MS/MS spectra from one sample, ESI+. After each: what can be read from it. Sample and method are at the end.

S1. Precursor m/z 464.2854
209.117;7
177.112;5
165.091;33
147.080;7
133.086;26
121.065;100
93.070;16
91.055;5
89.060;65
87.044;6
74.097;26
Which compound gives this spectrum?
Composition C22H42NO9+; not identified further. Likely class: Phenol ethers. Confidence 1.00. Elutes at 6.1 min.
Peak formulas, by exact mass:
  87.044 C4H7O2+
  89.060 C4H9O2+
  91.055 C7H7+
  93.070 C7H9+
  121.065 C8H9O+
  133.086 C6H13O3+
  147.080 C10H11O+
  165.091 C10H13O2+
  177.112 C8H17O4+
  209.117 C12H17O3+

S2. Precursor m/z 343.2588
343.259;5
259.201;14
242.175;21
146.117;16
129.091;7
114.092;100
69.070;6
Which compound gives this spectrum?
Ion C18H35N2O4+, likely [M+H]+ of C18H34N2O4; structure open. Likely class: Fatty Acyls. Confidence 1.00. Elutes at 6.2 min.
Peak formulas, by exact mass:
  69.070 C5H9+
  114.092 C6H12NO+
  129.091 C7H13O2+
  146.117 C7H16NO2+
  242.175 C13H24NO3+
  259.201 C13H27N2O3+
  343.259 precursor

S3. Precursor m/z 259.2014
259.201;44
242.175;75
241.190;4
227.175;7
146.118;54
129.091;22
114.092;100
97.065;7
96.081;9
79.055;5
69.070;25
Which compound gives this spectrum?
Composition C13H27N2O3+; not identified further. Likely class: Fatty Acyls. Confidence 1.00. Elutes at 6.2 min.
Peak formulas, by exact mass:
  69.070 C5H9+
  79.055 C6H7+
  96.081 C6H10N+
  97.065 C6H9O+
  114.092 C6H12NO+
  129.091 C7H13O2+
  146.118 C7H16NO2+
  227.175 C12H23N2O2+
  242.175 C13H24NO3+
  259.201 precursor

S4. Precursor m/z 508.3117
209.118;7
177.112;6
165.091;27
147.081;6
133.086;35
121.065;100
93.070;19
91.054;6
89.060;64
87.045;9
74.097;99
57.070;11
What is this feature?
Composition C24H46NO10+; not identified further. Likely class: Phenol ethers. Confidence 0.94. Elutes at 6.2 min.
Peak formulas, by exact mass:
  57.070 C4H9+
  87.045 C4H7O2+
  89.060 C4H9O2+
  91.054 C7H7+
  93.070 C7H9+
  121.065 C8H9O+
  133.086 C6H13O3+
  147.081 C10H11O+
  165.091 C10H13O2+
  177.112 C8H17O4+
  209.118 C12H17O3+

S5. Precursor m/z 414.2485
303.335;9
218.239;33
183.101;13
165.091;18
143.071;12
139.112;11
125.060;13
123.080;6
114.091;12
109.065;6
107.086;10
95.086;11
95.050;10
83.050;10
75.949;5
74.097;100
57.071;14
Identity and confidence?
Composition C21H36NO7+; not identified further. Confidence 0.99. Elutes at 6.3 min.
Peak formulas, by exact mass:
  57.071 C4H9+
  74.097 C4H12N+
  83.050 C5H7O+
  95.050 C6H7O+
  95.086 C7H11+
  107.086 C8H11+
  109.065 C7H9O+
  114.091 C6H12NO+
  123.080 C8H11O+
  125.060 C7H9O2+
  139.112 C9H15O+
  143.071 C7H11O3+
  165.091 C10H13O2+
  183.101 C10H15O3+

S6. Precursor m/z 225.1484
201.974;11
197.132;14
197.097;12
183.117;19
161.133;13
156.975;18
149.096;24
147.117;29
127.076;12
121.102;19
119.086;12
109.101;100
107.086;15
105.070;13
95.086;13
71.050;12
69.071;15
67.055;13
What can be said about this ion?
Composition C13H21O3+; not identified further. Confidence 1.00. Elutes at 6.3 min.
Peak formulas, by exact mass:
  67.055 C5H7+
  69.071 C5H9+
  71.050 C4H7O+
  95.086 C7H11+
  105.070 C8H9+
  107.086 C8H11+
  109.101 C8H13+
  119.086 C9H11+
  121.102 C9H13+
  127.076 C7H11O2+
  147.117 C11H15+
  149.096 C10H13O+
  161.133 C12H17+

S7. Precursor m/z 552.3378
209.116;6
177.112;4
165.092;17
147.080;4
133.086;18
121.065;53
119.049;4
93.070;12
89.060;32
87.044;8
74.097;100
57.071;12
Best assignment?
Composition C26H50NO11+; not identified further. Likely class: Phenol ethers. Confidence 0.96. Elutes at 6.4 min.
Peak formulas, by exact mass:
  57.071 C4H9+
  87.044 C4H7O2+
  89.060 C4H9O2+
  93.070 C7H9+
  119.049 C8H7O+
  121.065 C8H9O+
  133.086 C6H13O3+
  147.080 C10H11O+
  165.092 C10H13O2+
  177.112 C8H17O4+

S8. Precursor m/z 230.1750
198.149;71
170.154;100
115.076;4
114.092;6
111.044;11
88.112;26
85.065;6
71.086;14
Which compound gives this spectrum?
Ion C12H24NO3+, likely [M+H]+ of C12H23NO3; structure open. Confidence 0.99. Elutes at 6.4 min.
Peak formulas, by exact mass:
  71.086 C5H11+
  85.065 C5H9O+
  88.112 C5H14N+
  111.044 C6H7O2+
  114.092 C6H12NO+
  115.076 C6H11O2+
  170.154 C10H20NO+
  198.149 C11H20NO2+

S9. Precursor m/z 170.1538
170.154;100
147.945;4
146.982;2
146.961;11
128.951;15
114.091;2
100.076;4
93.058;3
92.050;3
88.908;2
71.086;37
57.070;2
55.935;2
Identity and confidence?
Composition C10H20NO+; not identified further. Possibly formed in the source. Confidence 1.00. Elutes at 6.4 min.
Peak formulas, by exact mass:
  57.070 C4H9+
  71.086 C5H11+
  100.076 C5H10NO+
  114.091 C6H12NO+
  170.154 precursor

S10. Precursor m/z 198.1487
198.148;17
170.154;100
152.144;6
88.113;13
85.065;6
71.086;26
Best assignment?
Composition C11H20NO2+; not identified further. Possibly formed in the source. Confidence 1.00. Elutes at 6.4 min.
Peak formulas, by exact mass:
  71.086 C5H11+
  85.065 C5H9O+
  88.113 C5H14N+
  152.144 C10H18N+
  170.154 C10H20NO+
  198.148 precursor

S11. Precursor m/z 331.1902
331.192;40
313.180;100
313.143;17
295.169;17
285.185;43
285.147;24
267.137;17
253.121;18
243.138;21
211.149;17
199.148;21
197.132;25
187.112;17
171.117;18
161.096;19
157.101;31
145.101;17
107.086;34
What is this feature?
Composition C20H27O4+; not identified further. Confidence 1.00. Elutes at 6.5 min.
Peak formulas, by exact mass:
  107.086 C8H11+
  145.101 C11H13+
  157.101 C12H13+
  161.096 C11H13O+
  171.117 C13H15+
  187.112 C13H15O+
  199.148 C15H19+
  211.149 C16H19+
  243.138 C16H19O2+
  313.180 C20H25O3+
  331.192 precursor

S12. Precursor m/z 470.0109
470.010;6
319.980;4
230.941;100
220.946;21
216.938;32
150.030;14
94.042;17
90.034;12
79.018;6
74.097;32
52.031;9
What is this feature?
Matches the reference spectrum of Iodonitrotetrazolium. Formula C19H13IN5O2, ion [M]+, structure O=[N+]([O-])c1ccc(-[n+]2nc(-c3ccccc3)nn2-c2ccc(I)cc2)cc1. Class: Azoles. Elutes at 6.5 min.

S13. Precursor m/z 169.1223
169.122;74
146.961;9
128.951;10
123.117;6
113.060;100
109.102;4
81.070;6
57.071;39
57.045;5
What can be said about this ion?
Ion C10H17O2+, likely [M+H]+ of C10H16O2; structure open. Confidence 0.99. Elutes at 6.6 min.
Peak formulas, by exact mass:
  57.071 C4H9+
  81.070 C6H9+
  109.102 C8H13+
  113.060 C6H9O2+
  123.117 C9H15+
  169.122 precursor

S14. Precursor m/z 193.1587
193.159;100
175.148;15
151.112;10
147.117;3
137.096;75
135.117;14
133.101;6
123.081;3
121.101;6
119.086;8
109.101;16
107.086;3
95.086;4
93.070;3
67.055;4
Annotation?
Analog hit: Cashmeran | CC1C(C)(C)C2=C(C(=O)CCC2)C1(C)C | [M+H]+ | delta -14.0157 | -CH2. Formula C13H20O, [M+H]+. Reads as one CH2 fewer (demethylated form or lower homolog). The scaffold is a hypothesis. Elutes at 6.6 min.
Peak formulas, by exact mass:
  67.055 C5H7+
  93.070 C7H9+
  95.086 C7H11+
  107.086 C8H11+
  109.101 C8H13+
  119.086 C9H11+
  121.101 C9H13+
  123.081 C8H11O+
  133.101 C10H13+
  135.117 C10H15+
  137.096 C9H13O+
  147.117 C11H15+
  151.112 C10H15O+
  175.148 C13H19+
  193.159 precursor

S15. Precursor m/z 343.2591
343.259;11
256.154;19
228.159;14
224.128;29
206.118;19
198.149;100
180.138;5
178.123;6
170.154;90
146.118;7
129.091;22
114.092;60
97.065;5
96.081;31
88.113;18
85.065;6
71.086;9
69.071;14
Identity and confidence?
Composition C18H35N2O4+; not identified further. Confidence 1.00. Elutes at 6.6 min.
Peak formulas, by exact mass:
  69.071 C5H9+
  71.086 C5H11+
  85.065 C5H9O+
  88.113 C5H14N+
  96.081 C6H10N+
  97.065 C6H9O+
  114.092 C6H12NO+
  129.091 C7H13O2+
  146.118 C7H16NO2+
  170.154 C10H20NO+
  178.123 C11H16NO+
  180.138 C11H18NO+
  198.149 C11H20NO2+
  228.159 C12H22NO3+
  256.154 C13H22NO4+
  343.259 precursor

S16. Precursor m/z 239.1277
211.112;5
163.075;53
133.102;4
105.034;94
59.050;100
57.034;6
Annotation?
Ion C13H19O4+, likely [M+H]+ of C13H18O4; structure open. Confidence 0.95. Elutes at 6.7 min.
Peak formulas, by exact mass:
  57.034 C3H5O+
  59.050 C3H7O+
  105.034 C7H5O+
  133.102 C10H13+
  163.075 C10H11O2+
Chance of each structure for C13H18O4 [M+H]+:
  2-[2-(2-methoxyethoxy)ethoxy]-1-phenylethanone, COCCOCCOCC(=O)c1ccccc1: 0.14
  1-(2-hydroxypropoxy)propan-2-yl benzoate, CC(O)COCC(C)OC(=O)c1ccccc1: 0.09
  not listed: 0.77

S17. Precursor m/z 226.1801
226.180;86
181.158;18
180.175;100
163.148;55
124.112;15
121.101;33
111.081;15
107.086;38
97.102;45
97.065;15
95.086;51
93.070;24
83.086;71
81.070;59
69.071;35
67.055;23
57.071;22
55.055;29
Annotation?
Composition C13H24NO2+; not identified further. Confidence 1.00. Elutes at 6.8 min.
Peak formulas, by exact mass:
  55.055 C4H7+
  57.071 C4H9+
  67.055 C5H7+
  69.071 C5H9+
  81.070 C6H9+
  83.086 C6H11+
  93.070 C7H9+
  95.086 C7H11+
  97.065 C6H9O+
  97.102 C7H13+
  107.086 C8H11+
  111.081 C7H11O+
  121.101 C9H13+
  124.112 C8H14N+
  163.148 C12H19+
  180.175 C12H22N+
  181.158 C12H21O+
  226.180 precursor
Chance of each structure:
  13-amino-13-oxotridecanoic acid, NC(=O)CCCCCCCCCCCC(=O)O as [M+H-H2O]+ (in silico): 0.09
  azacyclotetradecane-2,14-dione, O=C1CCCCCCCCCCCC(=O)N1 as [M+H]+: 0.03
  12-(methylamino)-12-oxododecanoic acid, CNC(=O)CCCCCCCCCCC(=O)O as [M+H-H2O]+: 0.03
  not listed: 0.85

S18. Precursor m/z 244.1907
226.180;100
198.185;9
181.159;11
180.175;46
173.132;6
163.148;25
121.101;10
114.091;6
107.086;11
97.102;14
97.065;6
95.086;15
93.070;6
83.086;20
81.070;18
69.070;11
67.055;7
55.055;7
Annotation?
Ion C13H26NO3+, likely [M+H]+ of C13H25NO3; structure open. Likely class: Fatty Acyls. Confidence 0.98. Elutes at 6.8 min.
Peak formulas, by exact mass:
  55.055 C4H7+
  67.055 C5H7+
  69.070 C5H9+
  81.070 C6H9+
  83.086 C6H11+
  93.070 C7H9+
  95.086 C7H11+
  97.065 C6H9O+
  97.102 C7H13+
  107.086 C8H11+
  114.091 C6H12NO+
  121.101 C9H13+
  163.148 C12H19+
  173.132 C13H17+
  180.175 C12H22N+
  181.159 C12H21O+
  198.185 C12H24NO+
  226.180 C13H24NO2+
Chance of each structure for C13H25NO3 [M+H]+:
  13-amino-13-oxotridecanoic acid, NC(=O)CCCCCCCCCCCC(=O)O (in silico): 0.21
  not listed: 0.79

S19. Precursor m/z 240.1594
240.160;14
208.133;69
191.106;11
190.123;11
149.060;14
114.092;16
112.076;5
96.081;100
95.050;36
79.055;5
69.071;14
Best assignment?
Composition C13H22NO3+; not identified further. Confidence 1.00. Elutes at 6.8 min.
Peak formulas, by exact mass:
  69.071 C5H9+
  79.055 C6H7+
  95.050 C6H7O+
  96.081 C6H10N+
  112.076 C6H10NO+
  114.092 C6H12NO+
  190.123 C12H16NO+
  191.106 C12H15O2+
  208.133 C12H18NO2+
  240.160 precursor

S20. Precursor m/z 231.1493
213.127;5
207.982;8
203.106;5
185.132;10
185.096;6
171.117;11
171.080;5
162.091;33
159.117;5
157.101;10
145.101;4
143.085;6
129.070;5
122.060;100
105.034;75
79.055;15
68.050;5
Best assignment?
Ion C14H19N2O+, likely [M+H]+ of C14H18N2O; structure open. Likely class: Benzene and substituted derivatives. Confidence 0.95. Elutes at 6.9 min.
Peak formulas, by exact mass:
  68.050 C4H6N+
  79.055 C6H7+
  105.034 C7H5O+
  122.060 C7H8NO+
  129.070 C10H9+
  143.085 C11H11+
  145.101 C11H13+
  157.101 C12H13+
  159.117 C12H15+
  162.091 C10H12NO+
  171.080 C12H11O+
  171.117 C13H15+

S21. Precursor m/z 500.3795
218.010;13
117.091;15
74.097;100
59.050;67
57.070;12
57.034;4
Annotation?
Composition C24H54NO9+; not identified further. Confidence 0.97. Elutes at 6.9 min.
Peak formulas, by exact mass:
  57.034 C3H5O+
  57.070 C4H9+
  59.050 C3H7O+
  117.091 C6H13O2+

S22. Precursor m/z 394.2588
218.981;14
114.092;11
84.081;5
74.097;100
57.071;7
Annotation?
Composition C22H36NO5+; not identified further. Confidence 1.00. Elutes at 7.0 min.
Peak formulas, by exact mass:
  57.071 C4H9+
  74.097 C4H12N+
  84.081 C5H10N+
  114.092 C6H12NO+

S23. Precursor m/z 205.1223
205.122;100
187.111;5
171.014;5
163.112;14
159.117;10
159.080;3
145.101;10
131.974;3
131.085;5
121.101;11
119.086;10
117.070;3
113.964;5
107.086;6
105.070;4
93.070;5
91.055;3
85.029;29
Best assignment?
Composition C13H17O2+; not identified further. Confidence 1.00. Elutes at 7.1 min.
Peak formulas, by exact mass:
  85.029 C4H5O2+
  91.055 C7H7+
  93.070 C7H9+
  105.070 C8H9+
  107.086 C8H11+
  117.070 C9H9+
  119.086 C9H11+
  121.101 C9H13+
  131.085 C10H11+
  145.101 C11H13+
  159.117 C12H15+
  163.112 C11H15O+
  205.122 precursor

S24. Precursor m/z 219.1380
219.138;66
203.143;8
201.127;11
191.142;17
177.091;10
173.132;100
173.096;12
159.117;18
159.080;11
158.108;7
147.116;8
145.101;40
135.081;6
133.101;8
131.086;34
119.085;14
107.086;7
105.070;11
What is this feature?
Composition C14H19O2+; not identified further. Confidence 1.00. Elutes at 7.1 min.
Peak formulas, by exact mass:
  105.070 C8H9+
  107.086 C8H11+
  119.085 C9H11+
  131.086 C10H11+
  133.101 C10H13+
  135.081 C9H11O+
  145.101 C11H13+
  159.080 C11H11O+
  159.117 C12H15+
  173.096 C12H13O+
  173.132 C13H17+
  177.091 C11H13O2+
  219.138 precursor

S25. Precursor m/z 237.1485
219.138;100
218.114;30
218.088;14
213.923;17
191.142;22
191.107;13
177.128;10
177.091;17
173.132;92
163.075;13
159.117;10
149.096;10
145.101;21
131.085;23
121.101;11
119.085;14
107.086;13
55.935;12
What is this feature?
Ion C14H21O3+, likely [M+H]+ of C14H20O3; structure open. Confidence 0.93. Elutes at 7.1 min.
Peak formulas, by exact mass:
  107.086 C8H11+
  119.085 C9H11+
  121.101 C9H13+
  131.085 C10H11+
  145.101 C11H13+
  149.096 C10H13O+
  159.117 C12H15+
  163.075 C10H11O2+
  173.132 C13H17+
  177.091 C11H13O2+
  177.128 C12H17O+
  191.107 C12H15O2+
  219.138 C14H19O2+

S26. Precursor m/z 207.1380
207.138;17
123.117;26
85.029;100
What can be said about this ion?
Composition C13H19O2+; not identified further. Confidence 1.00. Elutes at 7.2 min.
Peak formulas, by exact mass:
  85.029 C4H5O2+
  123.117 C9H15+
  207.138 precursor

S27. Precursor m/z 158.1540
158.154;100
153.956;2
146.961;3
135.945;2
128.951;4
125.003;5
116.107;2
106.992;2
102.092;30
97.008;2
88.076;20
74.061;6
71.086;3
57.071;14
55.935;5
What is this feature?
Ion C9H20NO+, likely [M+H]+ of C9H19NO; structure open. Confidence 0.92. Elutes at 7.2 min.
Peak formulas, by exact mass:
  57.071 C4H9+
  71.086 C5H11+
  74.061 C3H8NO+
  88.076 C4H10NO+
  102.092 C5H12NO+
  116.107 C6H14NO+
  158.154 precursor

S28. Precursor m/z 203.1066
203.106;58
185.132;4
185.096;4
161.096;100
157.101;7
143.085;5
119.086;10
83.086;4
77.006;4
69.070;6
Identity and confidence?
Composition C13H15O2+; not identified further. Confidence 1.00. Elutes at 7.3 min.
Peak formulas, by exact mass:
  69.070 C5H9+
  83.086 C6H11+
  119.086 C9H11+
  143.085 C11H11+
  157.101 C12H13+
  161.096 C11H13O+
  185.096 C13H13O+
  203.106 precursor

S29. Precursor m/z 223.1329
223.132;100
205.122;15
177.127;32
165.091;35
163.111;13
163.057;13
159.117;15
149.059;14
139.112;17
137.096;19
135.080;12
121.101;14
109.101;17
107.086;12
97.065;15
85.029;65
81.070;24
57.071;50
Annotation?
Composition C13H19O3+; not identified further. Confidence 1.00. Elutes at 7.3 min.
Peak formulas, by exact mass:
  57.071 C4H9+
  81.070 C6H9+
  85.029 C4H5O2+
  97.065 C6H9O+
  107.086 C8H11+
  109.101 C8H13+
  121.101 C9H13+
  135.080 C9H11O+
  137.096 C9H13O+
  139.112 C9H15O+
  149.059 C9H9O2+
  159.117 C12H15+
  163.111 C11H15O+
  165.091 C10H13O2+
  177.127 C12H17O+
  205.122 C13H17O2+
  223.132 precursor

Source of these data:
Source given for the study: environmental samples
Instrument: Q Exactive
Study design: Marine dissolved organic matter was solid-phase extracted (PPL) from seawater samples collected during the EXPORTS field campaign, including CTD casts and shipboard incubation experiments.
Sample metadata: material: seawater dissolved organic matter (PPL extract); setting: shipboard incubation experiment; method: LC-MS/MS positive mode, Q Exactive
Data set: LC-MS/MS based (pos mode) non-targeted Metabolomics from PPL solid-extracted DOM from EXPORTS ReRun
